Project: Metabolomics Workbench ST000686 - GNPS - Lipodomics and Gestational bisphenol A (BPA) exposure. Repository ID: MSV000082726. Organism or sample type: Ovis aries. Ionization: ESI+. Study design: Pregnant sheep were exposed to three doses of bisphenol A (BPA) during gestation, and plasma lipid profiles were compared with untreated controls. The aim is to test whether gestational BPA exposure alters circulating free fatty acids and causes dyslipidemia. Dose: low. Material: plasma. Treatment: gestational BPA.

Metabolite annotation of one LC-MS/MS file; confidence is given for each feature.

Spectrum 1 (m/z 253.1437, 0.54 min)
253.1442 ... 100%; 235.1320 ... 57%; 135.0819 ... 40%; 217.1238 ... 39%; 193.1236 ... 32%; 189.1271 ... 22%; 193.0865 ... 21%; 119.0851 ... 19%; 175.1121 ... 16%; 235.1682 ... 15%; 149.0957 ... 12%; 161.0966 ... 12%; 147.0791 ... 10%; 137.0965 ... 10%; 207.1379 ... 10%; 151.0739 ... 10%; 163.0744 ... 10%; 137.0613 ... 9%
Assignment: C14H21O4+; most likely C14H20O4 as [M+H]+. No structure assigned.
Peaks:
  119.0851: C9H11+ loss of C5H10O4
  137.0965: C9H13O+ loss of C5H8O3
  147.0791: C10H11O+ loss of C4H10O3
  149.0957: C10H13O+ loss of C4H8O3
  161.0966: C11H13O+ loss of C3H8O3
  163.0744: C10H11O2+ loss of C4H10O2
  175.1121: C12H15O+ loss of C2H6O3
  189.1271: C13H17O+ loss of CH2O2 + H2O
  193.0865: C11H13O3+ loss of C3H8O
  193.1236: C12H17O2+ loss of C2H4O2
  207.1379: C13H19O2+ loss of CH2O2
  217.1238: C14H17O2+ loss of 2 H2O
  235.1320: C14H19O3+ loss of H2O
  253.1442: C14H21O4+ precursor

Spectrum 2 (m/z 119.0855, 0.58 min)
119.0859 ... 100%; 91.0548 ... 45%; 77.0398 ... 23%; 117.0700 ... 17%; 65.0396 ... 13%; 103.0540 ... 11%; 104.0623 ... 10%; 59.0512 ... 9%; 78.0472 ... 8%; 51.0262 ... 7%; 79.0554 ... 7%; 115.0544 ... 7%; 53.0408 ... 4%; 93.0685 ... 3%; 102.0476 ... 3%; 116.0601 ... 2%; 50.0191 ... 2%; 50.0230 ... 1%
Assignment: Ion formula C9H11+; adduct and structure open. Likely class: Benzene and substituted derivatives.
Peaks:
  65.0396: C5H5+ loss of C4H6
  77.0398: C6H5+ loss of C3H6
  79.0554: C6H7+ loss of C3H4
  91.0548: C7H7+ loss of C2H4
  93.0685: C7H9+ loss of C2H2
  103.0540: C8H7+ loss of CH4
  119.0859: C9H11+ precursor

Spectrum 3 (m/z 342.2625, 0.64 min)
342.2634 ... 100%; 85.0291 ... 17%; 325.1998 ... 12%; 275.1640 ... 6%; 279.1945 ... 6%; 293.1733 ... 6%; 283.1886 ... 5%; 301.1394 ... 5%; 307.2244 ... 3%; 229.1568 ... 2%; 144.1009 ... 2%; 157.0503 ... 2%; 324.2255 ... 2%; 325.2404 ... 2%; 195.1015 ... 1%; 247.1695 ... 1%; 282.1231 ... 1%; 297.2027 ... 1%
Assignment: Level 3: CAR 12:1 | C19H35NO4 | [M+H]+. The chain is known only by its carbons and double bonds.
Peaks:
  85.0291: C4H5O2+
  144.1009: C7H14NO2+ loss of C12H22O2
  157.0503: C7H9O4+ loss of C12H27N
  229.1568: C16H21O+ loss of C3H15NO3
  247.1695: C16H23O2+ loss of C3H13NO2
  279.1945: C17H27O3+ loss of C2H9NO
  283.1886: C16H27O4+ loss of C3H9N
  307.2244: C19H31O3+ loss of H2O + NH3
  342.2634: C19H36NO4+ precursor

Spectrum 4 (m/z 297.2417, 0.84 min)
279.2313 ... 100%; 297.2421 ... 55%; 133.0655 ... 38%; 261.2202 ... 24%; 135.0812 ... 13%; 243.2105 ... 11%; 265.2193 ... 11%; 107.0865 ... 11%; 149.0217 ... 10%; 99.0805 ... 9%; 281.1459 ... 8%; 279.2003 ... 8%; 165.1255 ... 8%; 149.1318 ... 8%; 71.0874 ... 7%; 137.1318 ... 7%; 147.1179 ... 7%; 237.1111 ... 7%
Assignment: C18H33O3+; most likely C18H32O3 as [M+H]+. No structure assigned.
Peaks:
  99.0805: C6H11O+ loss of C12H22O2
  107.0865: C8H11+ loss of C10H22O3
  133.0655: C9H9O+ loss of C9H24O2
  135.0812: C9H11O+ loss of C9H22O2
  137.1318: C10H17+ loss of C8H16O3
  147.1179: C11H15+ loss of C7H18O3
  149.1318: C11H17+ loss of C7H16O3
  243.2105: C18H27+ loss of 3 H2O
  261.2202: C18H29O+ loss of 2 H2O
  279.2313: C18H31O2+ loss of H2O
  297.2421: C18H33O3+ precursor

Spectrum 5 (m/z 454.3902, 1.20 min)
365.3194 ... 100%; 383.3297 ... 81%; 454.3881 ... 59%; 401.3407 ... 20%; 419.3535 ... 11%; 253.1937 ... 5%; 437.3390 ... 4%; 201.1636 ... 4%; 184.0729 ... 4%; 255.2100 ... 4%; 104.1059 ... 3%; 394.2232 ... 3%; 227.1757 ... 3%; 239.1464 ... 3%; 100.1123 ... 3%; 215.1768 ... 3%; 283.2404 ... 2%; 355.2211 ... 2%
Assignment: C27H52NO4+; most likely C27H48O4 as [M+NH4]+. No structure assigned. Likely class: Steroids and steroid derivatives.
Possible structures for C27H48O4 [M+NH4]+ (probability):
  5beta-cholestane-3alpha,7alpha,12alpha,26-tetrol, CC(CO)CCCC(C)C1CCC2C3C(O)CC4CC(O)CCC4(C)C3CC(O)C12C, p=0.11
  Cholestane-3,7,12,25-tetrol, CC(CCCC(C)(C)O)C1CCC2C3C(O)CC4CC(O)CCC4(C)C3CC(O)C12C, p=0.09
  5beta-Cholestane-3alpha,7alpha,12alpha,23-tetrol, CC(C)CC(O)CC(C)C1CCC2C3C(O)CC4CC(O)CCC4(C)C3CC(O)C12C, p=0.07
  5beta-cholestane-3alpha,7alpha,12alpha,24-tetrol, CC(C)C(O)CCC(C)C1CCC2C3C(O)CC4CC(O)CCC4(C)C3CC(O)C12C, p=0.04
  something else, p=0.69
Peaks:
  365.3194: C27H41+ loss of H11NO4
  383.3297: C27H43O+ loss of H9NO3
  401.3407: C27H45O2+ loss of 2 H2O + NH3
  419.3535: C27H47O3+ loss of H2O + NH3
  454.3881: C27H52NO4+ precursor

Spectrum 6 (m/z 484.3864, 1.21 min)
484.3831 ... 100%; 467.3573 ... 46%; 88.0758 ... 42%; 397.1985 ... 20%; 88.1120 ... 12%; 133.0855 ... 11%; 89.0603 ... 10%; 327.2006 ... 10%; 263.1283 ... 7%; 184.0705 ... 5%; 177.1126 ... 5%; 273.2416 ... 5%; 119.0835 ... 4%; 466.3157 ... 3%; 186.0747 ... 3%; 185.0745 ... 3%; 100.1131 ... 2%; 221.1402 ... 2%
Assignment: Ion formula C24H54NO8+; adduct and structure open. Likely class: Organooxygen compounds.
Peaks:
  89.0603: C4H9O2+
  133.0855: C6H13O3+
  177.1126: C8H17O4+
  186.0747: C8H12NO4+
  327.2006: C14H31O8+ loss of C10H23N
  467.3573: C24H51O8+ loss of NH3
  484.3831: C24H54NO8+ precursor

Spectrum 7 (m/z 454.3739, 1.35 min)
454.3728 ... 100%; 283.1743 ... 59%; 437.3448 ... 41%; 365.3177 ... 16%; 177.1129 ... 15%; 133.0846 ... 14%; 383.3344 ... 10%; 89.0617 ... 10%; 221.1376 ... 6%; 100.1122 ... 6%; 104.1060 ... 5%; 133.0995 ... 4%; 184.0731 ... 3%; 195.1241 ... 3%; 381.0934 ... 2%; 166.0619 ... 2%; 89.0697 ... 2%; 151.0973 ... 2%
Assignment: C23H52NO7+; most likely C23H48O7 as [M+NH4]+. No structure assigned. Likely class: Organooxygen compounds.
Possible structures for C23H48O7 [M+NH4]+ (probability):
  CCCCCCCCCCCOCCOCCOCCOCCOCCOCCO, p=0.39
  CCCCCCCCCC(C)OCCOCCOCCOCCOCCOCCO (in silico), p=0.03
  something else, p=0.58
Peaks:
  133.0846: C6H13O3+
  177.1129: C8H17O4+
  195.1241: C8H19O5+
  221.1376: C10H21O5+
  283.1743: C12H27O7+ loss of C11H25N
  437.3448: C23H49O7+ loss of NH3
  454.3728: C23H52NO7+ precursor

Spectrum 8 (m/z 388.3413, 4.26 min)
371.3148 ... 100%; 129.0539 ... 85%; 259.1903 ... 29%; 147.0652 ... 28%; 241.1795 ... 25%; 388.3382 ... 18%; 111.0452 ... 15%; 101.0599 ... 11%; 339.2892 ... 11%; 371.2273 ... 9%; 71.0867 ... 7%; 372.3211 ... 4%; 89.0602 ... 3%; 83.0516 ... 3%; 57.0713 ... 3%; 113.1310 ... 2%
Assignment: Ion formula C22H46NO4+; adduct and structure open. Likely class: Fatty Acyls.
Peaks:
  71.0867: C5H11+
  101.0599: C5H9O2+
  111.0452: C6H7O2+
  129.0539: C6H9O3+
  147.0652: C6H11O4+
  259.1903: C14H27O4+ loss of C8H19N
  339.2892: C21H39O3+ loss of CH7NO
  371.3148: C22H43O4+ loss of NH3
  388.3382: C22H46NO4+ precursor

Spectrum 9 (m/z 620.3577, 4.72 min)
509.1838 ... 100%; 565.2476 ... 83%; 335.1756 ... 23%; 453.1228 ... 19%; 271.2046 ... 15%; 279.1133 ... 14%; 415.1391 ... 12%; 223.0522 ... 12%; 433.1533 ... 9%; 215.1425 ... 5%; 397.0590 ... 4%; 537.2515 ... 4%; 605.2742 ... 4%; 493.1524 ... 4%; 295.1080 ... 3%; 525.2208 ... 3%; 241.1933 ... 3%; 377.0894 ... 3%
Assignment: Not annotated.

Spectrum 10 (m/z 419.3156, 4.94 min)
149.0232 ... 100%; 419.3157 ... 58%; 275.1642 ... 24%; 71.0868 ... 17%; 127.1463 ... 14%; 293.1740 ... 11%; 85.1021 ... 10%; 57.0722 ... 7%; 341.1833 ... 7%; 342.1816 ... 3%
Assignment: Best ion formula, uncertain: C26H43O4+. Another ion of the same compound would help confirm this.
Peaks:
  71.0868: C5H11+
  85.1021: C6H13+
  149.0232: C8H5O3+
  275.1642: C17H23O3+ loss of C9H20O
  293.1740: C17H25O4+ loss of C9H18
  419.3157: C26H43O4+ precursor

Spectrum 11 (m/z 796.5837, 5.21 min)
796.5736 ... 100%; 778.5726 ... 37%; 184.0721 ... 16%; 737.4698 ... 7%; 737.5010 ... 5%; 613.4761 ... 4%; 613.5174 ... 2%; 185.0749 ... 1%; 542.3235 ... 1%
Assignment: C45H83NO8P+; most likely C45H82NO8P as [M+H]+. No structure assigned. Likely class: Glycerophospholipids.
Peaks:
  184.0721: C5H15NO4P+
  613.4761: C32H70O8P+ loss of C13H13N
  613.5174: C40H69O4+ loss of C5H14NO4P
  778.5726: C45H81NO7P+ loss of H2O

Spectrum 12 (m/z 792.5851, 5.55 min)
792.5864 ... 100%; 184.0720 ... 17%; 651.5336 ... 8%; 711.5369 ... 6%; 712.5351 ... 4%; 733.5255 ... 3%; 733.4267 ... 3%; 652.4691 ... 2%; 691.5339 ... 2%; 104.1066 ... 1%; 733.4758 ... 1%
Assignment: ether phosphatidylcholine; PC O-38:6; C46H82NO7P; [M+H]+. Sum composition; the individual chains are not resolved.
Peaks:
  104.1066: C5H14NO+
  184.0720: C5H15NO4P+
  652.4691: C37H67NO6P+ loss of C9H16O
  711.5369: C41H76O7P+ loss of C5H7N
  792.5864: C46H83NO7P+ precursor

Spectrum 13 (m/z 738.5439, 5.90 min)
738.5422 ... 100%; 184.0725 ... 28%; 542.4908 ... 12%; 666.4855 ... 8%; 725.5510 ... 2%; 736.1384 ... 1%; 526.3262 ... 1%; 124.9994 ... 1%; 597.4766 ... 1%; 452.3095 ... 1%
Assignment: ether phosphatidylcholine; PC O-34:5; C42H76NO7P; [M+H]+.
Peaks:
  184.0725: C5H15NO4P+
  542.4908: C36H64NO2+ loss of C6H13O5P
  666.4855: C38H69NO6P+ loss of C4H8O
  738.5422: C42H77NO7P+ precursor

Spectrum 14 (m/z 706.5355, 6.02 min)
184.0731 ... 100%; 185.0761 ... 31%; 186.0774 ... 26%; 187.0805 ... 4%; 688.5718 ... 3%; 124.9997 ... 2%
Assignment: [M+H]+ of PC 30:0, C38H76NO8P (rule-based lipid annotation).
Peaks:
  184.0731: C5H15NO4P+

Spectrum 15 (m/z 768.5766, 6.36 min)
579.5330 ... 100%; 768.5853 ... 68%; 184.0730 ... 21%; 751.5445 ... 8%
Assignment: Precursor ion composition C40H83NO10P+; no structure assigned.
Peaks:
  184.0730: C5H15NO4P+
  579.5330: C37H71O4+ loss of C3H12NO6P
  751.5445: C40H80O10P+ loss of NH3

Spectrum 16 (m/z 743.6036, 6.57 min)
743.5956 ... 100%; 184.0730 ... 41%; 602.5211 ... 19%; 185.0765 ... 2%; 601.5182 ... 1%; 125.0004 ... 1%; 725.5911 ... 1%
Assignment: Fragments are those of a sphingomyelin. Mass fits SM 37:2;O2, C42H83N2O6P, as [M+H]+.
Peaks:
  184.0730: C5H15NO4P+

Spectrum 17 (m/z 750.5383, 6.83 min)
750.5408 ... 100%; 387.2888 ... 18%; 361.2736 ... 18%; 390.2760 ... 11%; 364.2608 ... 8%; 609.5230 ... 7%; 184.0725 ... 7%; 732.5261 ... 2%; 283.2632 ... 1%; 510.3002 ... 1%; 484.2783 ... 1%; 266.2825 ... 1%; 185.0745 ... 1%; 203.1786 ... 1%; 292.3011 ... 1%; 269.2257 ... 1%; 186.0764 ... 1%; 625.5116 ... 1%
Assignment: Ion formula C43H77NO7P+; adduct and structure open. Likely class: Glycerophospholipids.
Peaks:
  184.0725: C5H15NO4P+
  203.1786: C15H23+
  266.2825: C18H36N+
  269.2257: C20H29+
  283.2632: C18H35O2+
  292.3011: C20H38N+
  361.2736: C23H37O3+
  387.2888: C25H39O3+
  484.2783: C25H43NO6P+
  510.3002: C27H45NO6P+
  609.5230: C41H69O3+ loss of C2H8NO4P
  750.5408: C43H77NO7P+ precursor

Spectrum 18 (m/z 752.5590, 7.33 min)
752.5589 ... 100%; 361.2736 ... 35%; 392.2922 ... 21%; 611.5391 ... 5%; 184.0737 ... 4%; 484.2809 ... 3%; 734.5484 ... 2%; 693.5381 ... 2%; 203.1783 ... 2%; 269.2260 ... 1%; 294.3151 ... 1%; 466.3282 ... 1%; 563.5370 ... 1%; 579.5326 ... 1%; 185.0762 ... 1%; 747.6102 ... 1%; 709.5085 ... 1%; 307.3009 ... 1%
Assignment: Ion formula C43H79NO7P+; adduct and structure open. Likely class: Glycerophospholipids.
Peaks:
  184.0737: C5H15NO4P+
  203.1783: C15H23+
  269.2260: C20H29+
  361.2736: C23H37O3+
  484.2809: C25H43NO6P+
  611.5391: C41H71O3+ loss of C2H8NO4P
  734.5484: C43H77NO6P+ loss of H2O
  752.5589: C43H79NO7P+ precursor

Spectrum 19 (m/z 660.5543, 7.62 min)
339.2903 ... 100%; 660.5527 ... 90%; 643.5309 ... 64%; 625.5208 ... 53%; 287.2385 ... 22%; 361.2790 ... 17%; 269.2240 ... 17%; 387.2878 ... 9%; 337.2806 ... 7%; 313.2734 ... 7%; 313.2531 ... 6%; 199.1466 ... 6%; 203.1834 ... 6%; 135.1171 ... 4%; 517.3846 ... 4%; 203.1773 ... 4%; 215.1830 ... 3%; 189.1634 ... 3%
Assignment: Ion formula C41H74NO5+; adduct and structure open. Likely class: Glycerolipids.
Peaks:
  135.1171: C10H15+
  199.1466: C15H19+
  287.2385: C20H31O+
  313.2531: C22H33O+
  313.2734: C19H37O3+
  339.2903: C21H39O3+
  387.2878: C25H39O3+
  625.5208: C41H69O4+ loss of H2O + NH3
  643.5309: C41H71O5+ loss of NH3
  660.5527: C41H74NO5+ precursor

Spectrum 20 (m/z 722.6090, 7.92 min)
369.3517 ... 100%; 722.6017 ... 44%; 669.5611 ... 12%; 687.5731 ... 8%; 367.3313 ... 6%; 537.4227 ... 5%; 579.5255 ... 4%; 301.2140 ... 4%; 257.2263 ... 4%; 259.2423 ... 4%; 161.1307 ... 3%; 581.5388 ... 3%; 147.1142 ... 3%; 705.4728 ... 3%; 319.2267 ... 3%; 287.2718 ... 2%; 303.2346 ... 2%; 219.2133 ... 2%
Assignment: [M+NH4]+ of CE 20:4;O2, C47H76O4.
Peaks:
  369.3517: C27H45+
  669.5611: C47H73O2+ loss of 2 H2O + NH3
  687.5731: C47H75O3+ loss of H2O + NH3
  722.6017: C47H80NO4+ precursor

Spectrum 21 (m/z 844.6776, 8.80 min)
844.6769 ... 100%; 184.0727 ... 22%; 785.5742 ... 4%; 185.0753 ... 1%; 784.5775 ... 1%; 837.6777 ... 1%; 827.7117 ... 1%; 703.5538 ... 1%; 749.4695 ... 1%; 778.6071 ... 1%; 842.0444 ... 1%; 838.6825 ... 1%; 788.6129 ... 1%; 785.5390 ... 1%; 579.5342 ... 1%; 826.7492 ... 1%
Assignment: Fragments are those of a phosphatidylcholine. Mass fits PC 40:1, C48H94NO8P, as [M+H]+.
Peaks:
  184.0727: C5H15NO4P+
  844.6769: C48H95NO8P+ precursor

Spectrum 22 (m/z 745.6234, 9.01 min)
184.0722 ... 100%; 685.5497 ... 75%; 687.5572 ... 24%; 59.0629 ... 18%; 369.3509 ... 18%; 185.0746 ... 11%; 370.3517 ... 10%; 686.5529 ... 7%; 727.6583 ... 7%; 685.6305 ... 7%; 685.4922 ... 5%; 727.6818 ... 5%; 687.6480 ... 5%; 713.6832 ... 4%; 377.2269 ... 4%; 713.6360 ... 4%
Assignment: [M+H]+ of SM 37:1;O2, C42H85N2O6P.
Peaks:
  184.0722: C5H15NO4P+
  369.3509: C27H45+
  685.5497: C40H78O6P+ loss of C2H8N2

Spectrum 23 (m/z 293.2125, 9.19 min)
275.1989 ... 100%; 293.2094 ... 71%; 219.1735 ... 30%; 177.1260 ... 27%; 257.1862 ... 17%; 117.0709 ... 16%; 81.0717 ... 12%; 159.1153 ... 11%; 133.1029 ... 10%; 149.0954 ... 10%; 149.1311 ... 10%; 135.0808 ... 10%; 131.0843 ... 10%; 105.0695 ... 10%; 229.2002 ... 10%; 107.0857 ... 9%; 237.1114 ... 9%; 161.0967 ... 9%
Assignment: Ion formula C18H29O3+; adduct and structure open.
Possible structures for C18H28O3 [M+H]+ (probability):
  FA 18:4+1O, CCC=CCC1C(=O)C=CC1CCCCCCCC(=O)O, p=0.10
  something else, p=0.90
Peaks:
  105.0695: C8H9+ loss of C10H20O3
  107.0857: C8H11+ loss of C10H18O3
  117.0709: C9H9+ loss of C9H20O3
  131.0843: C10H11+ loss of C8H18O3
  135.0808: C9H11O+ loss of C9H18O2
  149.0954: C10H13O+ loss of C8H16O2
  149.1311: C11H17+ loss of C7H12O3
  161.0967: C11H13O+ loss of C7H16O2
  177.1260: C12H17O+ loss of C6H12O2
  219.1735: C15H23O+ loss of C3H6O2
  275.1989: C18H27O2+ loss of H2O
  293.2094: C18H29O3+ precursor

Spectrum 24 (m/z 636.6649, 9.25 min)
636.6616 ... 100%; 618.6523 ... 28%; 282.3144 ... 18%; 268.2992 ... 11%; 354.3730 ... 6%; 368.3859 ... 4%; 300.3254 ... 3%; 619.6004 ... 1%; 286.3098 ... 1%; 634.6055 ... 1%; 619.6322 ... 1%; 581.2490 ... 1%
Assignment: C42H86NO2+; most likely C42H85NO2 as [M+H]+. No structure assigned.
Possible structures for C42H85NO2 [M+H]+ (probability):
  N-[(2S,3R)-3-hydroxyoctadecan-2-yl]tetracosanamide, CCCCCCCCCCCCCCCCCCCCCCCC(=O)NC(C)C(O)CCCCCCCCCCCCCCC, p=0.52
  N-(1-hydroxyoctadecan-2-yl)tetracosanamide, CCCCCCCCCCCCCCCCCCCCCCCC(=O)NC(CO)CCCCCCCCCCCCCCCC, p=0.05
  something else, p=0.43
Peaks:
  268.2992: C18H38N+
  282.3144: C19H40N+
  300.3254: C19H42NO+
  354.3730: C23H48NO+
  368.3859: C24H50NO+
  618.6523: C42H84NO+ loss of H2O
  636.6616: C42H86NO2+ precursor

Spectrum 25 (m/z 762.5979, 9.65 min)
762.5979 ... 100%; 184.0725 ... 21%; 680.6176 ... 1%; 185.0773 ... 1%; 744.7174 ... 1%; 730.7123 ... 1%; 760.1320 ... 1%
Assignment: Lipid: PC 34:0 (C42H84NO8P, [M+H]+).
Peaks:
  184.0725: C5H15NO4P+
  680.6176: C42H82NO5+ loss of H3O3P
  762.5979: C42H85NO8P+ precursor

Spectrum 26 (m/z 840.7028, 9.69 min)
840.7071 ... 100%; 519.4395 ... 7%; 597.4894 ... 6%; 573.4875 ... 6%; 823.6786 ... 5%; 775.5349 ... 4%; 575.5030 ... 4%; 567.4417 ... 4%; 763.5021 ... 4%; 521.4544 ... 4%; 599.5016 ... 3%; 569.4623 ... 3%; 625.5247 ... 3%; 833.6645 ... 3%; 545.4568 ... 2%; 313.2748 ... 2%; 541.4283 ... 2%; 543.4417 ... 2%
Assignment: Ion formula C53H94NO6+; adduct and structure open. Likely class: Glycerolipids.
Peaks:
  313.2748: C19H37O3+
  519.4395: C33H59O4+
  521.4544: C33H61O4+
  541.4283: C35H57O4+
  543.4417: C35H59O4+
  545.4568: C35H61O4+
  567.4417: C37H59O4+
  573.4875: C37H65O4+
  575.5030: C37H67O4+
  597.4894: C39H65O4+
  599.5016: C39H67O4+
  823.6786: C53H91O6+ loss of NH3
  840.7071: C53H94NO6+ precursor

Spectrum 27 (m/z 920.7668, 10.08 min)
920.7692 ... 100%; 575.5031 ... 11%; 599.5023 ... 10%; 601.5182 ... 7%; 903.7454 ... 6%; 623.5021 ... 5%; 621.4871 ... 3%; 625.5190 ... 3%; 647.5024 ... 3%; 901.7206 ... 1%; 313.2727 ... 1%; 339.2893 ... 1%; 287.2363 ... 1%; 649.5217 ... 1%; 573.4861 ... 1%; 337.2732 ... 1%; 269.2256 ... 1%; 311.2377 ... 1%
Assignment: triacylglycerol; TG 56:8; C59H98O6; [M+NH4]+.
Peaks:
  269.2256: C20H29+
  287.2363: C20H31O+
  311.2377: C22H31O+
  313.2727: C19H37O3+
  337.2732: C21H37O3+
  339.2893: C21H39O3+
  573.4861: C37H65O4+
  575.5031: C37H67O4+
  599.5023: C39H67O4+
  601.5182: C39H69O4+
  621.4871: C41H65O4+
  623.5021: C41H67O4+
  625.5190: C41H69O4+
  647.5024: C43H67O4+
  649.5217: C43H69O4+
  903.7454: C59H99O6+ loss of NH3
  920.7692: C59H102NO6+ precursor

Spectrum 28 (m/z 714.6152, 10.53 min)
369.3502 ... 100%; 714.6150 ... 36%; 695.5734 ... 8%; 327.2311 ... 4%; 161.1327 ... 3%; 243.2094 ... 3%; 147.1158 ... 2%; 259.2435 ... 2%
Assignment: cholesteryl ester; CE 22:6; C49H76O2; [M+NH4]+.
Peaks:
  369.3502: C27H45+
  714.6150: C49H80NO2+ precursor

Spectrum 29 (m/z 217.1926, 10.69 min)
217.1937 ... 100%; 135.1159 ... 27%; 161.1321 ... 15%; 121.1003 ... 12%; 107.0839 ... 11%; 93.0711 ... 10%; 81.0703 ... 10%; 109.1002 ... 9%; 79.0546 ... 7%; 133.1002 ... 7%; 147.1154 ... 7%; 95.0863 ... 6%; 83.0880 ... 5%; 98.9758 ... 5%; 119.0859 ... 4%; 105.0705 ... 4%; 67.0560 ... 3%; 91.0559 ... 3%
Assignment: Ion formula C16H25+; adduct and structure open.
Peaks:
  79.0546: C6H7+ loss of C10H18
  81.0703: C6H9+ loss of C10H16
  93.0711: C7H9+ loss of C9H16
  95.0863: C7H11+ loss of C9H14
  105.0705: C8H9+ loss of C8H16
  109.1002: C8H13+ loss of C8H12
  119.0859: C9H11+ loss of C7H14
  121.1003: C9H13+ loss of C7H12
  133.1002: C10H13+ loss of C6H12
  135.1159: C10H15+ loss of C6H10
  161.1321: C12H17+ loss of C4H8
  217.1937: C16H25+ precursor

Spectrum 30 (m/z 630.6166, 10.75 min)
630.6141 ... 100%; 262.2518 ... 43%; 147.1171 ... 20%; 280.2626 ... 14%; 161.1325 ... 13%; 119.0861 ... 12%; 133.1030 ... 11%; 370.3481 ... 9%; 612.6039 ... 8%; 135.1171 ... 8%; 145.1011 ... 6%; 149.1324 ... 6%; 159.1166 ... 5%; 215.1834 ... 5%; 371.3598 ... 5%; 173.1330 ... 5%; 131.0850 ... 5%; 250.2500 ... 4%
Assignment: Ion formula C42H80NO2+; adduct and structure open.
Peaks:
  119.0861: C9H11+
  131.0850: C10H11+
  135.1171: C10H15+
  145.1011: C11H13+
  147.1171: C11H15+
  149.1324: C11H17+
  159.1166: C12H15+
  161.1325: C12H17+
  173.1330: C13H17+
  262.2518: C18H32N+
  280.2626: C18H34NO+
  612.6039: C42H78NO+ loss of H2O
  630.6141: C42H80NO2+ precursor

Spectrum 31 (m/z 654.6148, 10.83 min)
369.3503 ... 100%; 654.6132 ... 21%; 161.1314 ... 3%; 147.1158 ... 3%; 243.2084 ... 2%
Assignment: Lipid: CE 17:1 (C44H76O2, [M+NH4]+).
Peaks:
  369.3503: C27H45+
  654.6132: C44H80NO2+ precursor

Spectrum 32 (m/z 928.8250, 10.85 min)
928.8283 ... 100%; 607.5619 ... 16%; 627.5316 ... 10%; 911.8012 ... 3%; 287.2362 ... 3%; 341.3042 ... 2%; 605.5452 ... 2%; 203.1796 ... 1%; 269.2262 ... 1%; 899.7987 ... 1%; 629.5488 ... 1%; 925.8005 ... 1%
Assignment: C59H110NO6+; most likely C59H106O6 as [M+NH4]+. No structure assigned. Likely class: Glycerolipids.
Peaks:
  203.1796: C15H23+
  269.2262: C20H29+
  287.2362: C20H31O+
  341.3042: C21H41O3+
  605.5452: C39H73O4+
  607.5619: C39H75O4+
  627.5316: C41H71O4+
  629.5488: C41H73O4+
  899.7987: C58H107O6+ loss of CH3N
  911.8012: C59H107O6+ loss of NH3
  928.8283: C59H110NO6+ precursor
